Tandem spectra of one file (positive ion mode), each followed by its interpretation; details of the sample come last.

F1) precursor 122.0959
79.056 ... 3.0 | 88.951 ... 3.6 | 90.945 ... 19.9 | 95.935 ... 2.1 | 97.951 ... 5.5 |
99.947 ... 8.8 | 100.934 ... 2.5 | 102.969 ... 2.4 | 105.069 ... 100.0 (C8H9+) | 108.955 ... 14.7 |
109.024 ... 3.5 | 113.964 ... 22.9 | 115.945 ... 4.6 | 117.943 ... 3.4
Assignment: Ion formula C8H12N+; adduct and structure open. Likely class: Benzene and substituted derivatives. (p = 0.98). tR 10.3 min.

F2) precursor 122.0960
79.055 ... 8.5 (C6H7+) | 105.007 ... 2.6 | 105.029 ... 3.1 | 105.070 ... 100.0 (C8H9+) | 106.073 ... 12.5 |
107.026 ... 2.9 | 122.096 ... 25.3 (precursor)
Assignment: Ion formula C8H12N+; adduct and structure open. Likely class: Benzene and substituted derivatives. (p = 1.00). tR 4.9 min.

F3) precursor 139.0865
80.049 ... 7.3 (C5H6N+) | 93.073 ... 14.2 | 109.074 ... 16.0 | 111.062 ... 14.2 | 121.077 ... 37.8 (C7H9N2+) |
139.088 ... 100.0 (precursor)
Assignment: C7H11N2O+; most likely C7H10N2O as [M+H]+. No structure assigned. (p = 0.92). tR 4.4 min.
Structure candidates for C7H10N2O [M+H]+, most likely first: (5-cyclopropyl-1H-imidazol-2-yl)methanol, OCc1ncc(C2CC2)[nH]1: 0.12; CCc1cncc(CO)n1 (in silico): 0.10; [1-(1H-imidazol-5-yl)cyclopropyl]methanol, OCC1(c2cnc[nH]2)CC1: 0.06; none of these: 0.72

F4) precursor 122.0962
79.050 ... 2.4 | 79.954 ... 3.4 | 89.936 ... 5.5 | 90.946 ... 9.8 | 97.025 ... 4.9 |
97.950 ... 3.6 | 98.937 ... 3.9 | 99.948 ... 15.3 | 100.957 ... 2.5 | 103.054 ... 3.9 |
104.010 ... 4.3 | 105.031 ... 3.0 | 105.069 ... 100.0 (C8H9+) | 106.073 ... 11.5 | 108.958 ... 6.5 |
111.967 ... 5.7 | 113.961 ... 10.3 | 117.959 ... 14.9 | 122.095 ... 20.2 (precursor)
Assignment: Ion formula C8H12N+; adduct and structure open. (p = 0.98). tR 10.4 min.

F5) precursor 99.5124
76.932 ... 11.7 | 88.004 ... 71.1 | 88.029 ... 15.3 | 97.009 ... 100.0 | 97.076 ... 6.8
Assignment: Not annotated. tR 7.6 min.

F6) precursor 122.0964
79.062 ... 4.3 | 105.070 ... 100.0 (C8H9+) | 106.072 ... 7.0 | 122.097 ... 17.7 (precursor)
Assignment: Ion formula C8H12N+; adduct and structure open. (p = 1.00). tR 6.5 min.

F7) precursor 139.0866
81.063 ... 4.3 | 94.061 ... 3.4 | 96.066 ... 3.5 | 99.949 ... 2.3 | 102.947 ... 5.8 |
108.045 ... 3.0 (C6H6NO+) | 109.076 ... 10.2 (C6H9N2+) | 112.956 ... 2.3 | 116.964 ... 2.4 | 116.996 ... 4.4 |
117.976 ... 2.9 | 121.076 ... 38.1 (C7H9N2+) | 122.060 ... 2.3 (C7H8NO+) | 123.967 ... 3.1 | 125.965 ... 1.5 |
130.066 ... 2.5 | 136.992 ... 2.6 | 139.087 ... 100.0 (precursor)
Assignment: C7H11N2O+; most likely C7H10N2O as [M+H]+. No structure assigned. (p = 0.98). tR 10.9 min.
Structure candidates for C7H10N2O [M+H]+, most likely first: (3,5-diaminophenyl)methanol, Nc1cc(N)cc(CO)c1: 0.04; (5-ethenyl-1-methylimidazol-2-yl)methanol, C=Cc1cnc(CO)n1C: 0.04; 3-(2-methyl-1H-imidazol-5-yl)prop-2-en-1-ol, Cc1ncc(C=CCO)[nH]1: 0.04; none of these: 0.88

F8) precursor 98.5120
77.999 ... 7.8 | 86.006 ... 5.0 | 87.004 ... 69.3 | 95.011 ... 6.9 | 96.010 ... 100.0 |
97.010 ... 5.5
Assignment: Not annotated. tR 10.1 min.

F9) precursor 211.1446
84.078 ... 2.7 | 84.956 ... 1.9 | 86.097 ... 14.6 (C5H12N+) | 94.060 ... 2.5 | 97.990 ... 0.9 |
98.060 ... 3.6 (C5H8NO+) | 100.078 ... 2.5 | 114.091 ... 5.9 (C6H12NO+) | 116.988 ... 2.7 | 125.986 ... 3.5 |
127.094 ... 3.5 | 136.112 ... 2.0 (C9H14N+) | 138.128 ... 3.1 (C9H16N+) | 154.082 ... 3.1 | 165.044 ... 2.2 |
166.122 ... 1.5 (C10H16NO+) | 168.141 ... 2.9 | 174.959 ... 1.8 | 183.125 ... 3.2 | 183.150 ... 13.3 (C10H19N2O+) |
185.165 ... 1.9 | 192.136 ... 1.7 | 193.079 ... 2.2 | 194.118 ... 2.2 (C11H16NO2+) | 195.096 ... 1.7 |
211.145 ... 100.0 (precursor)
Assignment: Ion formula C11H19N2O2+; adduct and structure open. (p = 1.00). tR 5.2 min.
Structure candidates for C11H18N2O2 [M+H]+, most likely first: Cyclo(proline-leucine), CC(C)CC1NC(=O)C2CCCN2C1=O: 0.25; CCCCC1NC(=O)C2CCCN2C1=O: 0.10; none of these: 0.65

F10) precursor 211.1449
84.961 ... 1.8 | 86.096 ... 21.6 (C5H12N+) | 98.060 ... 8.3 (C5H8NO+) | 114.089 ... 3.3 | 127.088 ... 2.1 (C6H11N2O+) |
128.984 ... 1.9 | 136.112 ... 1.1 (C9H14N+) | 137.135 ... 3.9 | 138.126 ... 4.3 | 139.132 ... 1.6 |
140.138 ... 1.8 | 141.100 ... 3.4 | 149.010 ... 1.7 | 154.043 ... 1.9 | 154.070 ... 3.9 |
155.056 ... 1.7 | 155.082 ... 5.1 (C7H11N2O2+) | 156.150 ... 2.8 | 157.047 ... 1.0 | 157.077 ... 2.2 |
175.010 ... 2.2 | 178.988 ... 1.9 | 183.149 ... 4.6 (C10H19N2O+) | 187.043 ... 2.2 | 187.077 ... 2.9 |
193.133 ... 1.6 (C11H17N2O+) | 196.076 ... 1.6 | 204.971 ... 3.4 | 211.144 ... 100.0 (precursor)
Assignment: Ion formula C11H19N2O2+; adduct and structure open. Likely class: Carboxylic acids and derivatives. (p = 0.94). tR 4.3 min.
Structure candidates for C11H18N2O2 [M+H]+, most likely first: Cyclo(proline-leucine), CC(C)CC1NC(=O)C2CCCN2C1=O: 0.10; CCCCC1NC(=O)C2CCCN2C1=O: 0.07; none of these: 0.83

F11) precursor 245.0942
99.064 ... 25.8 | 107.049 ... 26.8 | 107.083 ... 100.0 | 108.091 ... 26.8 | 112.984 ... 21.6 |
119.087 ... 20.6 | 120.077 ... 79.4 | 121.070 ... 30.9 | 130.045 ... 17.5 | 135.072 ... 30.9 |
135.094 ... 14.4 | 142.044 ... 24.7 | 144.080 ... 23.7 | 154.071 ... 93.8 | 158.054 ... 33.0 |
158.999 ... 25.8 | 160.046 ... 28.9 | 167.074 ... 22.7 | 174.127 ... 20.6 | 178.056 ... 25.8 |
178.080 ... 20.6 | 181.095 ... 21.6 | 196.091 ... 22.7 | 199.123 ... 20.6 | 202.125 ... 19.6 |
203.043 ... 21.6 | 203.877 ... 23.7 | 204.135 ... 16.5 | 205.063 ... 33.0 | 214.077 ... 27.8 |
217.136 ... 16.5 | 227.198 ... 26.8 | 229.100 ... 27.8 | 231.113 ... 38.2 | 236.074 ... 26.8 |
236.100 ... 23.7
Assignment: No confident match or formula. tR 4.0 min.

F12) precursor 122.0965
77.038 ... 8.6 (C6H5+) | 79.054 ... 12.4 (C6H7+) | 103.055 ... 3.1 | 105.016 ... 3.5 | 105.070 ... 100.0 (C8H9+) |
106.070 ... 10.2 | 107.021 ... 4.0 | 112.963 ... 5.1 | 122.096 ... 35.0 (precursor)
Assignment: Ion formula C8H12N+; adduct and structure open. (p = 1.00). tR 5.9 min.

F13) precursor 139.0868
90.943 ... 2.6 | 96.069 ... 8.2 | 99.089 ... 2.1 | 109.080 ... 2.2 | 116.039 ... 3.4 |
121.075 ... 27.7 (C7H9N2+) | 134.958 ... 2.7 | 139.088 ... 100.0 (precursor)
Assignment: Ion formula C7H11N2O+; adduct and structure open. (p = 0.97). tR 10.9 min.

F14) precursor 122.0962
77.920 ... 2.1 | 79.055 ... 2.0 | 98.005 ... 2.8 | 103.053 ... 3.4 | 105.070 ... 100.0 (C8H9+) |
106.070 ... 4.6 | 111.035 ... 3.0 | 122.097 ... 29.3 (precursor)
Assignment: Ion formula C8H12N+; adduct and structure open. (p = 1.00). tR 5.9 min.

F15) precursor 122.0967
103.061 ... 4.6 | 105.070 ... 100.0 (C8H9+) | 106.073 ... 8.6 | 122.096 ... 38.8 (precursor)
Assignment: Ion formula C8H12N+; adduct and structure open. (p = 1.00). tR 6.9 min.

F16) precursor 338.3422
81.069 ... 5.5 (C6H9+) | 83.087 ... 3.9 (C6H11+) | 86.058 ... 3.2 | 95.085 ... 13.7 (C7H11+) | 97.066 ... 3.0 (C6H9O+) |
97.101 ... 12.4 (C7H13+) | 100.075 ... 7.4 (C5H10NO+) | 109.101 ... 7.9 (C8H13+) | 111.117 ... 8.3 (C8H15+) | 114.092 ... 8.5 (C6H12NO+) |
123.116 ... 7.0 (C9H15+) | 125.099 ... 7.3 | 125.133 ... 7.2 (C9H17+) | 128.103 ... 4.8 | 135.118 ... 11.5 (C10H15+) |
137.129 ... 3.6 | 139.113 ... 3.8 (C9H15O+) | 142.123 ... 5.3 (C8H16NO+) | 149.132 ... 5.2 (C11H17+) | 151.149 ... 3.1 (C11H19+) |
156.137 ... 4.2 (C9H18NO+) | 170.156 ... 3.9 | 177.165 ... 3.3 (C13H21+) | 181.156 ... 5.4 | 212.202 ... 3.9 (C13H26NO+) |
226.217 ... 6.2 (C14H28NO+) | 240.232 ... 5.3 (C15H30NO+) | 251.238 ... 3.7 (C17H31O+) | 254.247 ... 3.8 (C16H32NO+) | 268.262 ... 3.9 (C17H34NO+) |
282.281 ... 6.2 (C18H36NO+) | 303.304 ... 18.2 (C22H39+) | 304.308 ... 3.5 | 321.316 ... 25.8 (C22H41O+) | 322.316 ... 4.9 |
338.341 ... 100.0 (precursor)
Assignment: C22H44NO+; most likely C22H43NO as [M+H]+. No structure assigned. (p = 0.96). tR 7.9 min.

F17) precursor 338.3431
81.070 ... 6.9 (C6H9+) | 83.085 ... 14.4 (C6H11+) | 85.103 ... 3.2 (C6H13+) | 95.086 ... 9.0 (C7H11+) | 97.064 ... 4.6 (C6H9O+) |
97.102 ... 11.5 (C7H13+) | 100.076 ... 13.3 (C5H10NO+) | 107.086 ... 3.4 (C8H11+) | 109.102 ... 5.8 (C8H13+) | 111.080 ... 5.0 (C7H11O+) |
111.114 ... 6.9 | 114.091 ... 10.0 (C6H12NO+) | 121.101 ... 5.3 (C9H13+) | 123.117 ... 3.8 (C9H15+) | 125.097 ... 6.4 (C8H13O+) |
125.132 ... 4.3 (C9H17+) | 135.113 ... 6.8 | 137.134 ... 5.2 (C10H17+) | 142.121 ... 7.8 (C8H16NO+) | 149.133 ... 6.0 (C11H17+) |
153.127 ... 3.9 (C10H17O+) | 156.137 ... 5.6 (C9H18NO+) | 163.147 ... 3.8 (C12H19+) | 170.154 ... 3.9 (C10H20NO+) | 177.164 ... 5.0 (C13H21+) |
184.169 ... 6.2 (C11H22NO+) | 198.191 ... 4.4 | 209.180 ... 3.0 | 212.210 ... 4.4 | 226.211 ... 3.4 |
240.229 ... 4.1 | 254.245 ... 6.5 | 282.279 ... 5.0 (C18H36NO+) | 303.306 ... 18.6 (C22H39+) | 321.316 ... 28.1 (C22H41O+) |
338.343 ... 100.0 (precursor)
Assignment: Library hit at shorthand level: FA 22:1 amide | C22H43NO | [M+H]+. tR 7.8 min.

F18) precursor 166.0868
84.961 ... 32.1 | 91.054 ... 2.9 | 102.970 ... 10.3 | 103.054 ... 3.4 | 107.047 ... 3.4 |
120.081 ... 100.0 (C8H10N+) | 120.983 ... 4.0 | 122.080 ... 4.4 | 123.094 ... 8.6 | 124.085 ... 14.1 |
125.074 ... 4.4 | 125.984 ... 6.3 | 131.075 ... 5.7 | 132.077 ... 3.6 | 133.077 ... 4.0 |
139.117 ... 9.2 | 140.046 ... 6.9 | 143.995 ... 3.1 | 147.091 ... 3.4 | 151.084 ... 5.5 |
161.988 ... 4.8 | 162.008 ... 5.2 | 166.089 ... 9.9
Assignment: Ion formula C9H12NO2+; adduct and structure open. (p = 0.99). tR 4.0 min.
Structure candidates, most likely first: Cinnamic acid, O=C(O)C=Cc1ccccc1 as [M+NH4]+: 0.22; Phenylalanine, NC(Cc1ccccc1)C(=O)O as [M+H]+: 0.05; none of these: 0.73

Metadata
Source given for the study: Escherichia coli
MS platform: maXis 4G
Preparation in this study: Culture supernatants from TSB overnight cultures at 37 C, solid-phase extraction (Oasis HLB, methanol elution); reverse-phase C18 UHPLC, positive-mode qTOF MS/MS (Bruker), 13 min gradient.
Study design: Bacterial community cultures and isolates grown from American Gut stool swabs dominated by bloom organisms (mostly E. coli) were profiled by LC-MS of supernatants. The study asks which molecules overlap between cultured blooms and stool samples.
Extract: solid-phase extraction, methanol eluate
Material: culture supernatant
Medium: tryptic soy broth
Dataset: AMG Bloom Attack
MassIVE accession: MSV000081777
